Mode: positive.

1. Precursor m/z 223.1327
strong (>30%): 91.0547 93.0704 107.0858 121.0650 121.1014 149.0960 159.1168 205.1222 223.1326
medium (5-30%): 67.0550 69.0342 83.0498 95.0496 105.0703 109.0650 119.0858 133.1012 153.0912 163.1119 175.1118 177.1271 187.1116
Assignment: Composition C13H19O3+; not identified further. Collision energy 27.5.
Assigned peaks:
- 67.0550 C5H7+ (C8H12O3 lost)
- 69.0342 C4H5O+ (C9H14O2 lost)
- 83.0498 C5H7O+ (C8H12O2 lost)
- 91.0547 C7H7+ (C6H12O3 lost)
- 93.0704 C7H9+ (C6H10O3 lost)
- 95.0496 C6H7O+ (C7H12O2 lost)
- 105.0703 C8H9+ (C5H10O3 lost)
- 107.0858 C8H11+ (C5H8O3 lost)
- 109.0650 C7H9O+ (C6H10O2 lost)
- 119.0858 C9H11+ (C4H8O3 lost)
- 121.0650 C8H9O+ (C5H10O2 lost)
- 121.1014 C9H13+ (C4H6O3 lost)
- 133.1012 C10H13+ (C3H6O3 lost)
- 149.0960 C10H13O+ (C3H6O2 lost)
- 153.0912 C9H13O2+ (C4H6O lost)
- 159.1168 C12H15+ (CH2O2 + H2O lost)
- 163.1119 C11H15O+ (C2H4O2 lost)
- 175.1118 C12H15O+ (CH4O2 lost)
- 177.1271 C12H17O+ (CH2O2 lost)
- 187.1116 C13H15O+ (2 H2O lost)
- 205.1222 C13H17O2+ (H2O lost)
- 223.1326 C13H19O3+ precursor

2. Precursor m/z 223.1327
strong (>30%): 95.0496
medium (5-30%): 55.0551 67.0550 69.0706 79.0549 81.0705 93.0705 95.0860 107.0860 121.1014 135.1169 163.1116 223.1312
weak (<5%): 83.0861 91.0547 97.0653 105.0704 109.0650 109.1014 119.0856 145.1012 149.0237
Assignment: Composition C13H19O3+; not identified further. Collision energy 27.5.
Assigned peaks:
- 55.0551 C4H7+ (C9H12O3 lost)
- 67.0550 C5H7+ (C8H12O3 lost)
- 69.0706 C5H9+ (C8H10O3 lost)
- 79.0549 C6H7+ (C7H12O3 lost)
- 81.0705 C6H9+ (C7H10O3 lost)
- 83.0861 C6H11+ (C7H8O3 lost)
- 91.0547 C7H7+ (C6H12O3 lost)
- 93.0705 C7H9+ (C6H10O3 lost)
- 95.0496 C6H7O+ (C7H12O2 lost)
- 95.0860 C7H11+ (C6H8O3 lost)
- 107.0860 C8H11+ (C5H8O3 lost)
- 109.0650 C7H9O+ (C6H10O2 lost)
- 121.1014 C9H13+ (C4H6O3 lost)
- 135.1169 C10H15+ (C3H4O3 lost)
- 145.1012 C11H13+ (C2H6O3 lost)
- 163.1116 C11H15O+ (C2H4O2 lost)
- 223.1312 C13H19O3+ precursor

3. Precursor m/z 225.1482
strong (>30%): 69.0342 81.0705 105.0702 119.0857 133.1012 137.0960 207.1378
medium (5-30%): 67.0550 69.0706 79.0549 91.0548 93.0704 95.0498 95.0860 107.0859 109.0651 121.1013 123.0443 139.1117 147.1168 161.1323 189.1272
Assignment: Ion C13H21O3+, likely [M+H]+ of C13H20O3; structure open. Collision energy 27.5.
Assigned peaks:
- 67.0550 C5H7+ (C8H14O3 lost)
- 69.0342 C4H5O+ (C9H16O2 lost)
- 69.0706 C5H9+ (C8H12O3 lost)
- 79.0549 C6H7+ (C7H14O3 lost)
- 81.0705 C6H9+ (C7H12O3 lost)
- 91.0548 C7H7+ (C6H14O3 lost)
- 93.0704 C7H9+ (C6H12O3 lost)
- 95.0498 C6H7O+ (C7H14O2 lost)
- 95.0860 C7H11+ (C6H10O3 lost)
- 105.0702 C8H9+ (C5H12O3 lost)
- 107.0859 C8H11+ (C5H10O3 lost)
- 109.0651 C7H9O+ (C6H12O2 lost)
- 119.0857 C9H11+ (C4H10O3 lost)
- 121.1013 C9H13+ (C4H8O3 lost)
- 123.0443 C7H7O2+ (C6H14O lost)
- 133.1012 C10H13+ (C3H8O3 lost)
- 137.0960 C9H13O+ (C4H8O2 lost)
- 139.1117 C9H15O+ (C4H6O2 lost)
- 147.1168 C11H15+ (C2H6O3 lost)
- 161.1323 C12H17+ (CH2O2 + H2O lost)
- 189.1272 C13H17O+ (2 H2O lost)
- 207.1378 C13H19O2+ (H2O lost)

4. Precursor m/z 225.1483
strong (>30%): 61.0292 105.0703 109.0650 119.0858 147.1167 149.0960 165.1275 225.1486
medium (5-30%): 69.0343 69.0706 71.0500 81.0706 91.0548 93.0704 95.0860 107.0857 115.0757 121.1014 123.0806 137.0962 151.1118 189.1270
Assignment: Ion C13H21O3+, likely [M+H]+ of C13H20O3; structure open. Collision energy 27.5.
Assigned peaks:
- 61.0292 C2H5O2+ (C11H16O lost)
- 69.0343 C4H5O+ (C9H16O2 lost)
- 69.0706 C5H9+ (C8H12O3 lost)
- 71.0500 C4H7O+ (C9H14O2 lost)
- 81.0706 C6H9+ (C7H12O3 lost)
- 91.0548 C7H7+ (C6H14O3 lost)
- 93.0704 C7H9+ (C6H12O3 lost)
- 95.0860 C7H11+ (C6H10O3 lost)
- 105.0703 C8H9+ (C5H12O3 lost)
- 107.0857 C8H11+ (C5H10O3 lost)
- 109.0650 C7H9O+ (C6H12O2 lost)
- 115.0757 C6H11O2+ (C7H10O lost)
- 119.0858 C9H11+ (C4H10O3 lost)
- 121.1014 C9H13+ (C4H8O3 lost)
- 123.0806 C8H11O+ (C5H10O2 lost)
- 137.0962 C9H13O+ (C4H8O2 lost)
- 147.1167 C11H15+ (C2H6O3 lost)
- 149.0960 C10H13O+ (C3H8O2 lost)
- 151.1118 C10H15O+ (C3H6O2 lost)
- 165.1275 C11H17O+ (C2H4O2 lost)
- 189.1270 C13H17O+ (2 H2O lost)
- 225.1486 C13H21O3+ precursor
Structure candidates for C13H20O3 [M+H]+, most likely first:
- 10% CC1=CC(=O)CC(C)(C)C1C=CC(O)CO
- 90% not listed

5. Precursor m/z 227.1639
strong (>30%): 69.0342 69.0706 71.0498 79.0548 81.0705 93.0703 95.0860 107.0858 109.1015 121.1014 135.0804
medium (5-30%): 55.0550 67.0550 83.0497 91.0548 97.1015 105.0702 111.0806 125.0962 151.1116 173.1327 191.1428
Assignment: Ion C13H23O3+, likely [M+H]+ of C13H22O3; structure open. Collision energy 27.5.
Assigned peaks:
- 55.0550 C4H7+ (C9H16O3 lost)
- 67.0550 C5H7+ (C8H16O3 lost)
- 69.0342 C4H5O+ (C9H18O2 lost)
- 69.0706 C5H9+ (C8H14O3 lost)
- 71.0498 C4H7O+ (C9H16O2 lost)
- 79.0548 C6H7+ (C7H16O3 lost)
- 81.0705 C6H9+ (C7H14O3 lost)
- 83.0497 C5H7O+ (C8H16O2 lost)
- 91.0548 C7H7+ (C6H16O3 lost)
- 93.0703 C7H9+ (C6H14O3 lost)
- 95.0860 C7H11+ (C6H12O3 lost)
- 97.1015 C7H13+ (C6H10O3 lost)
- 105.0702 C8H9+ (C5H14O3 lost)
- 107.0858 C8H11+ (C5H12O3 lost)
- 109.1015 C8H13+ (C5H10O3 lost)
- 111.0806 C7H11O+ (C6H12O2 lost)
- 121.1014 C9H13+ (C4H10O3 lost)
- 125.0962 C8H13O+ (C5H10O2 lost)
- 151.1116 C10H15O+ (C3H8O2 lost)
- 173.1327 C13H17+ (3 H2O lost)
- 191.1428 C13H19O+ (2 H2O lost)

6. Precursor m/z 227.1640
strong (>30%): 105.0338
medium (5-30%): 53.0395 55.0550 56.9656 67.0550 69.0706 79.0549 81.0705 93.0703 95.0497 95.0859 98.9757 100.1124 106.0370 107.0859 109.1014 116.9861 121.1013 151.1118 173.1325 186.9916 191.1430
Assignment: Ion C13H23O3+, likely [M+H]+ of C13H22O3; structure open. Collision energy 27.5.
Assigned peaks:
- 53.0395 C4H5+ (C9H18O3 lost)
- 55.0550 C4H7+ (C9H16O3 lost)
- 67.0550 C5H7+ (C8H16O3 lost)
- 69.0706 C5H9+ (C8H14O3 lost)
- 79.0549 C6H7+ (C7H16O3 lost)
- 81.0705 C6H9+ (C7H14O3 lost)
- 93.0703 C7H9+ (C6H14O3 lost)
- 95.0497 C6H7O+ (C7H16O2 lost)
- 95.0859 C7H11+ (C6H12O3 lost)
- 105.0338 C7H5O+ (C6H18O2 lost)
- 107.0859 C8H11+ (C5H12O3 lost)
- 109.1014 C8H13+ (C5H10O3 lost)
- 121.1013 C9H13+ (C4H10O3 lost)
- 151.1118 C10H15O+ (C3H8O2 lost)
- 173.1325 C13H17+ (3 H2O lost)
- 191.1430 C13H19O+ (2 H2O lost)

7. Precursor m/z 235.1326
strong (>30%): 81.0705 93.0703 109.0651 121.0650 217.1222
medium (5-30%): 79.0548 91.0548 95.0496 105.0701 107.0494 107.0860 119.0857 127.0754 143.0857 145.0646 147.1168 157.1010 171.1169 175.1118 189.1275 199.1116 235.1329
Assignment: Composition C14H19O3+; not identified further. Collision energy 27.5.
Assigned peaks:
- 79.0548 C6H7+ (C8H12O3 lost)
- 81.0705 C6H9+ (C8H10O3 lost)
- 91.0548 C7H7+ (C7H12O3 lost)
- 93.0703 C7H9+ (C7H10O3 lost)
- 95.0496 C6H7O+ (C8H12O2 lost)
- 105.0701 C8H9+ (C6H10O3 lost)
- 107.0494 C7H7O+ (C7H12O2 lost)
- 107.0860 C8H11+ (C6H8O3 lost)
- 109.0651 C7H9O+ (C7H10O2 lost)
- 119.0857 C9H11+ (C5H8O3 lost)
- 121.0650 C8H9O+ (C6H10O2 lost)
- 127.0754 C7H11O2+ (C7H8O lost)
- 143.0857 C11H11+ (C3H8O3 lost)
- 145.0646 C10H9O+ (C4H10O2 lost)
- 147.1168 C11H15+ (C3H4O3 lost)
- 157.1010 C12H13+ (C2H6O3 lost)
- 171.1169 C13H15+ (CH2O2 + H2O lost)
- 175.1118 C12H15O+ (C2H4O2 lost)
- 189.1275 C13H17O+ (CH2O2 lost)
- 199.1116 C14H15O+ (2 H2O lost)
- 217.1222 C14H17O2+ (H2O lost)
- 235.1329 C14H19O3+ precursor

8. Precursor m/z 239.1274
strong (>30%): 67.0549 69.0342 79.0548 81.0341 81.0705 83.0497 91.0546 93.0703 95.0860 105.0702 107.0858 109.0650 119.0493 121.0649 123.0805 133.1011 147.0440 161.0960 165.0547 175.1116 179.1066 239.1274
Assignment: Ion C13H19O4+, likely [M+H]+ of C13H18O4; structure open. Collision energy 27.5.
Assigned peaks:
- 67.0549 C5H7+ (C8H12O4 lost)
- 69.0342 C4H5O+ (C9H14O3 lost)
- 79.0548 C6H7+ (C7H12O4 lost)
- 81.0341 C5H5O+ (C8H14O3 lost)
- 81.0705 C6H9+ (C7H10O4 lost)
- 83.0497 C5H7O+ (C8H12O3 lost)
- 91.0546 C7H7+ (C6H12O4 lost)
- 93.0703 C7H9+ (C6H10O4 lost)
- 95.0860 C7H11+ (C6H8O4 lost)
- 105.0702 C8H9+ (C5H10O4 lost)
- 107.0858 C8H11+ (C5H8O4 lost)
- 109.0650 C7H9O+ (C6H10O3 lost)
- 119.0493 C8H7O+ (C5H12O3 lost)
- 121.0649 C8H9O+ (C5H10O3 lost)
- 123.0805 C8H11O+ (C5H8O3 lost)
- 133.1011 C10H13+ (C3H6O4 lost)
- 161.0960 C11H13O+ (C2H6O3 lost)
- 165.0547 C9H9O3+ (C4H10O lost)
- 175.1116 C12H15O+ (CH2O2 + H2O lost)
- 179.1066 C11H15O2+ (C2H4O2 lost)
- 239.1274 C13H19O4+ precursor

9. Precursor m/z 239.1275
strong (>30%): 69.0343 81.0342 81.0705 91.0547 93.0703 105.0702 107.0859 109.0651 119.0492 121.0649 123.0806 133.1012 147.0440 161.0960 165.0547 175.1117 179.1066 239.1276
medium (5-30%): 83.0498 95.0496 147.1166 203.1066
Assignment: Ion C13H19O4+, likely [M+H]+ of C13H18O4; structure open. Collision energy 27.5.
Assigned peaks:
- 69.0343 C4H5O+ (C9H14O3 lost)
- 81.0342 C5H5O+ (C8H14O3 lost)
- 81.0705 C6H9+ (C7H10O4 lost)
- 83.0498 C5H7O+ (C8H12O3 lost)
- 91.0547 C7H7+ (C6H12O4 lost)
- 93.0703 C7H9+ (C6H10O4 lost)
- 95.0496 C6H7O+ (C7H12O3 lost)
- 105.0702 C8H9+ (C5H10O4 lost)
- 107.0859 C8H11+ (C5H8O4 lost)
- 109.0651 C7H9O+ (C6H10O3 lost)
- 119.0492 C8H7O+ (C5H12O3 lost)
- 121.0649 C8H9O+ (C5H10O3 lost)
- 123.0806 C8H11O+ (C5H8O3 lost)
- 133.1012 C10H13+ (C3H6O4 lost)
- 147.1166 C11H15+ (C2H4O4 lost)
- 161.0960 C11H13O+ (C2H6O3 lost)
- 165.0547 C9H9O3+ (C4H10O lost)
- 175.1117 C12H15O+ (CH2O2 + H2O lost)
- 179.1066 C11H15O2+ (C2H4O2 lost)
- 203.1066 C13H15O2+ (2 H2O lost)
- 239.1276 C13H19O4+ precursor

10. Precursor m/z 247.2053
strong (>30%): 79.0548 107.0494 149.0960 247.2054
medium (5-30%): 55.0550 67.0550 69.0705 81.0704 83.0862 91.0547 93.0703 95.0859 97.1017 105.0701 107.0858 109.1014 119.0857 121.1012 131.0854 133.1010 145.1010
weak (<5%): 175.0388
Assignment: Composition C17H27O+; not identified further. Collision energy 27.5.
Assigned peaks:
- 55.0550 C4H7+ (C13H20O lost)
- 67.0550 C5H7+ (C12H20O lost)
- 69.0705 C5H9+ (C12H18O lost)
- 79.0548 C6H7+ (C11H20O lost)
- 81.0704 C6H9+ (C11H18O lost)
- 83.0862 C6H11+ (C11H16O lost)
- 91.0547 C7H7+ (C10H20O lost)
- 93.0703 C7H9+ (C10H18O lost)
- 95.0859 C7H11+ (C10H16O lost)
- 97.1017 C7H13+ (C10H14O lost)
- 105.0701 C8H9+ (C9H18O lost)
- 107.0494 C7H7O+ (C10H20 lost)
- 107.0858 C8H11+ (C9H16O lost)
- 109.1014 C8H13+ (C9H14O lost)
- 119.0857 C9H11+ (C8H16O lost)
- 121.1012 C9H13+ (C8H14O lost)
- 131.0854 C10H11+ (C7H16O lost)
- 133.1010 C10H13+ (C7H14O lost)
- 145.1010 C11H13+ (C6H14O lost)
- 149.0960 C10H13O+ (C7H14 lost)
- 247.2054 C17H27O+ precursor

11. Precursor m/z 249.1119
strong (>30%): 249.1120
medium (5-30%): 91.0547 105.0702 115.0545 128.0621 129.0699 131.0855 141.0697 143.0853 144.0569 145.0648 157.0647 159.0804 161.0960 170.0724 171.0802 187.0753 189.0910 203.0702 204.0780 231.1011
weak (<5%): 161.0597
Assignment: Composition C14H17O4+; not identified further. Collision energy 27.5.
Assigned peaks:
- 91.0547 C7H7+ (C7H10O4 lost)
- 105.0702 C8H9+ (C6H8O4 lost)
- 115.0545 C9H7+ (C5H10O4 lost)
- 128.0621 C10H8+•
- 129.0699 C10H9+ (C4H8O4 lost)
- 131.0855 C10H11+ (C4H6O4 lost)
- 141.0697 C11H9+ (C3H8O4 lost)
- 143.0853 C11H11+ (C3H6O4 lost)
- 144.0569 C10H8O+•
- 145.0648 C10H9O+ (C4H8O3 lost)
- 157.0647 C11H9O+ (C3H8O3 lost)
- 159.0804 C11H11O+ (C3H6O3 lost)
- 161.0597 C10H9O2+ (C4H8O2 lost)
- 161.0960 C11H13O+ (C3H4O3 lost)
- 170.0724 C12H10O+•
- 171.0802 C12H11O+ (C2H6O3 lost)
- 187.0753 C12H11O2+ (C2H6O2 lost)
- 189.0910 C12H13O2+ (C2H4O2 lost)
- 203.0702 C12H11O3+ (C2H6O lost)
- 204.0780 C12H12O3+•
- 231.1011 C14H15O3+ (H2O lost)
- 249.1120 C14H17O4+ precursor

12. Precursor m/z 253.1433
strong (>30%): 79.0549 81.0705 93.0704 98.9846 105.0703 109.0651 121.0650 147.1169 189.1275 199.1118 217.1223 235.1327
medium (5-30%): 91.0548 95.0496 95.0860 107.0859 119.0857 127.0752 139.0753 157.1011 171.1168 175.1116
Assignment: Composition C14H21O4+; not identified further. Collision energy 27.5.
Assigned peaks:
- 79.0549 C6H7+ (C8H14O4 lost)
- 81.0705 C6H9+ (C8H12O4 lost)
- 91.0548 C7H7+ (C7H14O4 lost)
- 93.0704 C7H9+ (C7H12O4 lost)
- 95.0496 C6H7O+ (C8H14O3 lost)
- 95.0860 C7H11+ (C7H10O4 lost)
- 105.0703 C8H9+ (C6H12O4 lost)
- 107.0859 C8H11+ (C6H10O4 lost)
- 109.0651 C7H9O+ (C7H12O3 lost)
- 119.0857 C9H11+ (C5H10O4 lost)
- 121.0650 C8H9O+ (C6H12O3 lost)
- 127.0752 C7H11O2+ (C7H10O2 lost)
- 139.0753 C8H11O2+ (C6H10O2 lost)
- 147.1169 C11H15+ (C3H6O4 lost)
- 157.1011 C12H13+ (C2H8O4 lost)
- 171.1168 C13H15+ (CH6O4 lost)
- 175.1116 C12H15O+ (C2H6O3 lost)
- 189.1275 C13H17O+ (CH2O2 + H2O lost)
- 199.1118 C14H15O+ (3 H2O lost)
- 217.1223 C14H17O2+ (2 H2O lost)
- 235.1327 C14H19O3+ (H2O lost)

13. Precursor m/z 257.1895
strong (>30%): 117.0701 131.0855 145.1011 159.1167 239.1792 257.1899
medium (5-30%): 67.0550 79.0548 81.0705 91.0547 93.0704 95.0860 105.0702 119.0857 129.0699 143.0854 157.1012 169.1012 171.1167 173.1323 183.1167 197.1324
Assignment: Composition C18H25O+; not identified further. Collision energy 27.5.
Assigned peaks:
- 67.0550 C5H7+ (C13H18O lost)
- 79.0548 C6H7+ (C12H18O lost)
- 81.0705 C6H9+ (C12H16O lost)
- 91.0547 C7H7+ (C11H18O lost)
- 93.0704 C7H9+ (C11H16O lost)
- 95.0860 C7H11+ (C11H14O lost)
- 105.0702 C8H9+ (C10H16O lost)
- 117.0701 C9H9+ (C9H16O lost)
- 119.0857 C9H11+ (C9H14O lost)
- 129.0699 C10H9+ (C8H16O lost)
- 131.0855 C10H11+ (C8H14O lost)
- 143.0854 C11H11+ (C7H14O lost)
- 145.1011 C11H13+ (C7H12O lost)
- 157.1012 C12H13+ (C6H12O lost)
- 159.1167 C12H15+ (C6H10O lost)
- 169.1012 C13H13+ (C5H12O lost)
- 171.1167 C13H15+ (C5H10O lost)
- 173.1323 C13H17+ (C5H8O lost)
- 183.1167 C14H15+ (C4H10O lost)
- 197.1324 C15H17+ (C3H8O lost)
- 239.1792 C18H23+ (H2O lost)
- 257.1899 C18H25O+ precursor

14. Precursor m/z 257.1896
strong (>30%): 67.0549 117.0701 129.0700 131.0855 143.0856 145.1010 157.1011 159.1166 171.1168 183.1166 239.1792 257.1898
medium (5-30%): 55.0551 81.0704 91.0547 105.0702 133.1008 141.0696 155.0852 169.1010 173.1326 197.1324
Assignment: Composition C18H25O+; not identified further. Collision energy 27.5.
Assigned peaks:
- 55.0551 C4H7+
- 67.0549 C5H7+ (C13H18O lost)
- 81.0704 C6H9+ (C12H16O lost)
- 91.0547 C7H7+ (C11H18O lost)
- 105.0702 C8H9+ (C10H16O lost)
- 117.0701 C9H9+ (C9H16O lost)
- 129.0700 C10H9+ (C8H16O lost)
- 131.0855 C10H11+ (C8H14O lost)
- 133.1008 C10H13+ (C8H12O lost)
- 141.0696 C11H9+ (C7H16O lost)
- 143.0856 C11H11+ (C7H14O lost)
- 145.1010 C11H13+ (C7H12O lost)
- 155.0852 C12H11+ (C6H14O lost)
- 157.1011 C12H13+ (C6H12O lost)
- 159.1166 C12H15+ (C6H10O lost)
- 169.1010 C13H13+ (C5H12O lost)
- 171.1168 C13H15+ (C5H10O lost)
- 173.1326 C13H17+ (C5H8O lost)
- 183.1166 C14H15+ (C4H10O lost)
- 197.1324 C15H17+ (C3H8O lost)
- 239.1792 C18H23+ (H2O lost)
- 257.1898 C18H25O+ precursor

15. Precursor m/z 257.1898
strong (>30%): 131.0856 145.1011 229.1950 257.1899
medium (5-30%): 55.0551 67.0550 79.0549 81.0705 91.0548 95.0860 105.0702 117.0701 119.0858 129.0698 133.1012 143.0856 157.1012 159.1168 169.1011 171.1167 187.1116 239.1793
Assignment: Composition C18H25O+; not identified further. Collision energy 27.5.
Assigned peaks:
- 55.0551 C4H7+
- 67.0550 C5H7+ (C13H18O lost)
- 79.0549 C6H7+ (C12H18O lost)
- 81.0705 C6H9+ (C12H16O lost)
- 91.0548 C7H7+ (C11H18O lost)
- 95.0860 C7H11+ (C11H14O lost)
- 105.0702 C8H9+ (C10H16O lost)
- 117.0701 C9H9+ (C9H16O lost)
- 119.0858 C9H11+ (C9H14O lost)
- 129.0698 C10H9+ (C8H16O lost)
- 131.0856 C10H11+ (C8H14O lost)
- 133.1012 C10H13+ (C8H12O lost)
- 143.0856 C11H11+ (C7H14O lost)
- 145.1011 C11H13+ (C7H12O lost)
- 157.1012 C12H13+ (C6H12O lost)
- 159.1168 C12H15+ (C6H10O lost)
- 169.1011 C13H13+ (C5H12O lost)
- 171.1167 C13H15+ (C5H10O lost)
- 187.1116 C13H15O+ (C5H10 lost)
- 229.1950 C17H25+ (CO lost)
- 239.1793 C18H23+ (H2O lost)
- 257.1899 C18H25O+ precursor

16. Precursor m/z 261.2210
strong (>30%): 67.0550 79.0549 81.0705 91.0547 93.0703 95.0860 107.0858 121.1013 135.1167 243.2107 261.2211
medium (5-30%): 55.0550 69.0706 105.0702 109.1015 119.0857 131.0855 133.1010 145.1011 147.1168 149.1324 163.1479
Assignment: Composition C18H29O+; not identified further. Collision energy 27.5.
Assigned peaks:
- 55.0550 C4H7+
- 67.0550 C5H7+ (C13H22O lost)
- 69.0706 C5H9+ (C13H20O lost)
- 79.0549 C6H7+ (C12H22O lost)
- 81.0705 C6H9+ (C12H20O lost)
- 91.0547 C7H7+ (C11H22O lost)
- 93.0703 C7H9+ (C11H20O lost)
- 95.0860 C7H11+ (C11H18O lost)
- 105.0702 C8H9+ (C10H20O lost)
- 107.0858 C8H11+ (C10H18O lost)
- 109.1015 C8H13+ (C10H16O lost)
- 119.0857 C9H11+ (C9H18O lost)
- 121.1013 C9H13+ (C9H16O lost)
- 131.0855 C10H11+ (C8H18O lost)
- 133.1010 C10H13+ (C8H16O lost)
- 135.1167 C10H15+ (C8H14O lost)
- 145.1011 C11H13+ (C7H16O lost)
- 147.1168 C11H15+ (C7H14O lost)
- 149.1324 C11H17+ (C7H12O lost)
- 163.1479 C12H19+ (C6H10O lost)
- 243.2107 C18H27+ (H2O lost)
- 261.2211 C18H29O+ precursor

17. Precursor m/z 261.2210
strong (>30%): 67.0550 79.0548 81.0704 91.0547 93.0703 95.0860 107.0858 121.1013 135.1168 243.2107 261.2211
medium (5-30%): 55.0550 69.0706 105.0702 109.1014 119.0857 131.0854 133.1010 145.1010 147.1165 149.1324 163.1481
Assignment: Composition C18H29O+; not identified further. Collision energy 27.5.
Assigned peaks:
- 55.0550 C4H7+
- 67.0550 C5H7+ (C13H22O lost)
- 69.0706 C5H9+ (C13H20O lost)
- 79.0548 C6H7+ (C12H22O lost)
- 81.0704 C6H9+ (C12H20O lost)
- 91.0547 C7H7+ (C11H22O lost)
- 93.0703 C7H9+ (C11H20O lost)
- 95.0860 C7H11+ (C11H18O lost)
- 105.0702 C8H9+ (C10H20O lost)
- 107.0858 C8H11+ (C10H18O lost)
- 109.1014 C8H13+ (C10H16O lost)
- 119.0857 C9H11+ (C9H18O lost)
- 121.1013 C9H13+ (C9H16O lost)
- 131.0854 C10H11+ (C8H18O lost)
- 133.1010 C10H13+ (C8H16O lost)
- 135.1168 C10H15+ (C8H14O lost)
- 145.1010 C11H13+ (C7H16O lost)
- 147.1165 C11H15+ (C7H14O lost)
- 149.1324 C11H17+ (C7H12O lost)
- 163.1481 C12H19+ (C6H10O lost)
- 243.2107 C18H27+ (H2O lost)
- 261.2211 C18H29O+ precursor

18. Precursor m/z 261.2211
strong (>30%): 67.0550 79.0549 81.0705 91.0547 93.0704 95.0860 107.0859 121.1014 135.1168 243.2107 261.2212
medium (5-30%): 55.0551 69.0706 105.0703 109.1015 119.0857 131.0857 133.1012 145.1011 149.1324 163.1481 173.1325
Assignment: Composition C18H29O+; not identified further. Collision energy 27.5.
Assigned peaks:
- 55.0551 C4H7+
- 67.0550 C5H7+ (C13H22O lost)
- 69.0706 C5H9+ (C13H20O lost)
- 79.0549 C6H7+ (C12H22O lost)
- 81.0705 C6H9+ (C12H20O lost)
- 91.0547 C7H7+ (C11H22O lost)
- 93.0704 C7H9+ (C11H20O lost)
- 95.0860 C7H11+ (C11H18O lost)
- 105.0703 C8H9+ (C10H20O lost)
- 107.0859 C8H11+ (C10H18O lost)
- 109.1015 C8H13+ (C10H16O lost)
- 119.0857 C9H11+ (C9H18O lost)
- 121.1014 C9H13+ (C9H16O lost)
- 131.0857 C10H11+ (C8H18O lost)
- 133.1012 C10H13+ (C8H16O lost)
- 135.1168 C10H15+ (C8H14O lost)
- 145.1011 C11H13+ (C7H16O lost)
- 149.1324 C11H17+ (C7H12O lost)
- 163.1481 C12H19+ (C6H10O lost)
- 173.1325 C13H17+ (C5H12O lost)
- 243.2107 C18H27+ (H2O lost)
- 261.2212 C18H29O+ precursor

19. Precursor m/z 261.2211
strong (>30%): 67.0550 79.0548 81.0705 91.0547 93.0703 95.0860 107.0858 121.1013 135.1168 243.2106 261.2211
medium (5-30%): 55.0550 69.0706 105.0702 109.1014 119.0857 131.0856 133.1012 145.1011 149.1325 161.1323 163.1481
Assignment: Composition C18H29O+; not identified further. Collision energy 27.5.
Assigned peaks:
- 55.0550 C4H7+
- 67.0550 C5H7+ (C13H22O lost)
- 69.0706 C5H9+ (C13H20O lost)
- 79.0548 C6H7+ (C12H22O lost)
- 81.0705 C6H9+ (C12H20O lost)
- 91.0547 C7H7+ (C11H22O lost)
- 93.0703 C7H9+ (C11H20O lost)
- 95.0860 C7H11+ (C11H18O lost)
- 105.0702 C8H9+ (C10H20O lost)
- 107.0858 C8H11+ (C10H18O lost)
- 109.1014 C8H13+ (C10H16O lost)
- 119.0857 C9H11+ (C9H18O lost)
- 121.1013 C9H13+ (C9H16O lost)
- 131.0856 C10H11+ (C8H18O lost)
- 133.1012 C10H13+ (C8H16O lost)
- 135.1168 C10H15+ (C8H14O lost)
- 145.1011 C11H13+ (C7H16O lost)
- 149.1325 C11H17+ (C7H12O lost)
- 161.1323 C12H17+ (C6H12O lost)
- 163.1481 C12H19+ (C6H10O lost)
- 243.2106 C18H27+ (H2O lost)
- 261.2211 C18H29O+ precursor

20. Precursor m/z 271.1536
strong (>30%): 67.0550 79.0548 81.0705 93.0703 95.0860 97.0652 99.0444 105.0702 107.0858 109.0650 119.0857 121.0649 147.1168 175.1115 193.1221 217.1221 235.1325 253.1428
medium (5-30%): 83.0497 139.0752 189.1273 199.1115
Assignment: Composition C14H23O5+; not identified further. Collision energy 27.5.
Assigned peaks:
- 67.0550 C5H7+
- 79.0548 C6H7+ (C8H16O5 lost)
- 81.0705 C6H9+ (C8H14O5 lost)
- 83.0497 C5H7O+ (C9H16O4 lost)
- 93.0703 C7H9+ (C7H14O5 lost)
- 95.0860 C7H11+ (C7H12O5 lost)
- 97.0652 C6H9O+ (C8H14O4 lost)
- 99.0444 C5H7O2+ (C9H16O3 lost)
- 105.0702 C8H9+ (C6H14O5 lost)
- 107.0858 C8H11+ (C6H12O5 lost)
- 109.0650 C7H9O+ (C7H14O4 lost)
- 119.0857 C9H11+ (C5H12O5 lost)
- 121.0649 C8H9O+ (C6H14O4 lost)
- 139.0752 C8H11O2+ (C6H12O3 lost)
- 147.1168 C11H15+ (C3H8O5 lost)
- 175.1115 C12H15O+ (C2H8O4 lost)
- 189.1273 C13H17O+ (CH6O4 lost)
- 193.1221 C12H17O2+ (C2H6O3 lost)
- 199.1115 C14H15O+ (H8O4 lost)
- 217.1221 C14H17O2+ (3 H2O lost)
- 235.1325 C14H19O3+ (2 H2O lost)

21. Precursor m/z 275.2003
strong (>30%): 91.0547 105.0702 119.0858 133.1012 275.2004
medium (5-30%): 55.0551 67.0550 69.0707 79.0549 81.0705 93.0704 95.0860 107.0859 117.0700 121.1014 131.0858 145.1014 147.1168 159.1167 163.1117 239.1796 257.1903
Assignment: Composition C18H27O2+; not identified further. Collision energy 27.5.
Assigned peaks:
- 55.0551 C4H7+
- 67.0550 C5H7+
- 69.0707 C5H9+
- 79.0549 C6H7+ (C12H20O2 lost)
- 81.0705 C6H9+ (C12H18O2 lost)
- 91.0547 C7H7+ (C11H20O2 lost)
- 93.0704 C7H9+ (C11H18O2 lost)
- 95.0860 C7H11+ (C11H16O2 lost)
- 105.0702 C8H9+ (C10H18O2 lost)
- 107.0859 C8H11+ (C10H16O2 lost)
- 117.0700 C9H9+ (C9H18O2 lost)
- 119.0858 C9H11+ (C9H16O2 lost)
- 121.1014 C9H13+ (C9H14O2 lost)
- 131.0858 C10H11+ (C8H16O2 lost)
- 133.1012 C10H13+ (C8H14O2 lost)
- 145.1014 C11H13+ (C7H14O2 lost)
- 147.1168 C11H15+ (C7H12O2 lost)
- 159.1167 C12H15+ (C6H12O2 lost)
- 163.1117 C11H15O+ (C7H12O lost)
- 239.1796 C18H23+ (2 H2O lost)
- 257.1903 C18H25O+ (H2O lost)
- 275.2004 C18H27O2+ precursor

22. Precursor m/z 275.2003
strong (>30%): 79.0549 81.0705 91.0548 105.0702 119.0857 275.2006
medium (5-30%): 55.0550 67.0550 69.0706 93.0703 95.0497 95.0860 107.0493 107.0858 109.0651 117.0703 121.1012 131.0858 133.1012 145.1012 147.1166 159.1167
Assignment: Composition C18H27O2+; not identified further. Collision energy 27.5.
Assigned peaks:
- 55.0550 C4H7+
- 67.0550 C5H7+
- 69.0706 C5H9+
- 79.0549 C6H7+ (C12H20O2 lost)
- 81.0705 C6H9+ (C12H18O2 lost)
- 91.0548 C7H7+ (C11H20O2 lost)
- 93.0703 C7H9+ (C11H18O2 lost)
- 95.0497 C6H7O+ (C12H20O lost)
- 95.0860 C7H11+ (C11H16O2 lost)
- 105.0702 C8H9+ (C10H18O2 lost)
- 107.0493 C7H7O+ (C11H20O lost)
- 107.0858 C8H11+ (C10H16O2 lost)
- 109.0651 C7H9O+ (C11H18O lost)
- 117.0703 C9H9+ (C9H18O2 lost)
- 119.0857 C9H11+ (C9H16O2 lost)
- 121.1012 C9H13+ (C9H14O2 lost)
- 131.0858 C10H11+ (C8H16O2 lost)
- 133.1012 C10H13+ (C8H14O2 lost)
- 145.1012 C11H13+ (C7H14O2 lost)
- 147.1166 C11H15+ (C7H12O2 lost)
- 159.1167 C12H15+ (C6H12O2 lost)
- 275.2006 C18H27O2+ precursor

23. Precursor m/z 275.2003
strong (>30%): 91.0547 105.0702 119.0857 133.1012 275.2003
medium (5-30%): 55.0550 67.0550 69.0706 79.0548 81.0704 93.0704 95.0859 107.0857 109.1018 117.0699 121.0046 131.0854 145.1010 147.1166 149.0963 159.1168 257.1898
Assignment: Composition C18H27O2+; not identified further. Collision energy 27.5.
Assigned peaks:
- 55.0550 C4H7+
- 67.0550 C5H7+
- 69.0706 C5H9+
- 79.0548 C6H7+ (C12H20O2 lost)
- 81.0704 C6H9+ (C12H18O2 lost)
- 91.0547 C7H7+ (C11H20O2 lost)
- 93.0704 C7H9+ (C11H18O2 lost)
- 95.0859 C7H11+ (C11H16O2 lost)
- 105.0702 C8H9+ (C10H18O2 lost)
- 107.0857 C8H11+ (C10H16O2 lost)
- 109.1018 C8H13+ (C10H14O2 lost)
- 117.0699 C9H9+ (C9H18O2 lost)
- 119.0857 C9H11+ (C9H16O2 lost)
- 131.0854 C10H11+ (C8H16O2 lost)
- 133.1012 C10H13+ (C8H14O2 lost)
- 145.1010 C11H13+ (C7H14O2 lost)
- 147.1166 C11H15+ (C7H12O2 lost)
- 149.0963 C10H13O+ (C8H14O lost)
- 159.1168 C12H15+ (C6H12O2 lost)
- 257.1898 C18H25O+ (H2O lost)
- 275.2003 C18H27O2+ precursor

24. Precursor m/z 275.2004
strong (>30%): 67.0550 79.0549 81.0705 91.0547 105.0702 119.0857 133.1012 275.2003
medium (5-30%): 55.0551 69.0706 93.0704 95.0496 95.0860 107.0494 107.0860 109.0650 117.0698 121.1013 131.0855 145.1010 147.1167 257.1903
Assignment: Composition C18H27O2+; not identified further. Class: Fatty Acyls. Collision energy 27.5.
Assigned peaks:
- 55.0551 C4H7+
- 67.0550 C5H7+
- 69.0706 C5H9+
- 79.0549 C6H7+ (C12H20O2 lost)
- 81.0705 C6H9+ (C12H18O2 lost)
- 91.0547 C7H7+ (C11H20O2 lost)
- 93.0704 C7H9+ (C11H18O2 lost)
- 95.0496 C6H7O+ (C12H20O lost)
- 95.0860 C7H11+ (C11H16O2 lost)
- 105.0702 C8H9+ (C10H18O2 lost)
- 107.0494 C7H7O+ (C11H20O lost)
- 107.0860 C8H11+ (C10H16O2 lost)
- 109.0650 C7H9O+ (C11H18O lost)
- 117.0698 C9H9+ (C9H18O2 lost)
- 119.0857 C9H11+ (C9H16O2 lost)
- 121.1013 C9H13+ (C9H14O2 lost)
- 131.0855 C10H11+ (C8H16O2 lost)
- 133.1012 C10H13+ (C8H14O2 lost)
- 145.1010 C11H13+ (C7H14O2 lost)
- 147.1167 C11H15+ (C7H12O2 lost)
- 257.1903 C18H25O+ (H2O lost)
- 275.2003 C18H27O2+ precursor

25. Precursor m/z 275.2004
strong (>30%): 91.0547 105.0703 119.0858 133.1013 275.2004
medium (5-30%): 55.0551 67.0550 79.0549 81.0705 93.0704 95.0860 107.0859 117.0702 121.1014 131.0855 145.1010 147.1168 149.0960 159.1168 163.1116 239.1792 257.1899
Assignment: Composition C18H27O2+; not identified further. Collision energy 27.5.
Assigned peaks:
- 55.0551 C4H7+
- 67.0550 C5H7+
- 79.0549 C6H7+ (C12H20O2 lost)
- 81.0705 C6H9+ (C12H18O2 lost)
- 91.0547 C7H7+ (C11H20O2 lost)
- 93.0704 C7H9+ (C11H18O2 lost)
- 95.0860 C7H11+ (C11H16O2 lost)
- 105.0703 C8H9+ (C10H18O2 lost)
- 107.0859 C8H11+ (C10H16O2 lost)
- 117.0702 C9H9+ (C9H18O2 lost)
- 119.0858 C9H11+ (C9H16O2 lost)
- 121.1014 C9H13+ (C9H14O2 lost)
- 131.0855 C10H11+ (C8H16O2 lost)
- 133.1013 C10H13+ (C8H14O2 lost)
- 145.1010 C11H13+ (C7H14O2 lost)
- 147.1168 C11H15+ (C7H12O2 lost)
- 149.0960 C10H13O+ (C8H14O lost)
- 159.1168 C12H15+ (C6H12O2 lost)
- 163.1116 C11H15O+ (C7H12O lost)
- 239.1792 C18H23+ (2 H2O lost)
- 257.1899 C18H25O+ (H2O lost)
- 275.2004 C18H27O2+ precursor

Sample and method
Source given for the study: Opuntia dillenii
Acquired on: Q Exactive
Data set: Reference metabolome of Opuntia dillenii, several tissues, redundant spectra removed
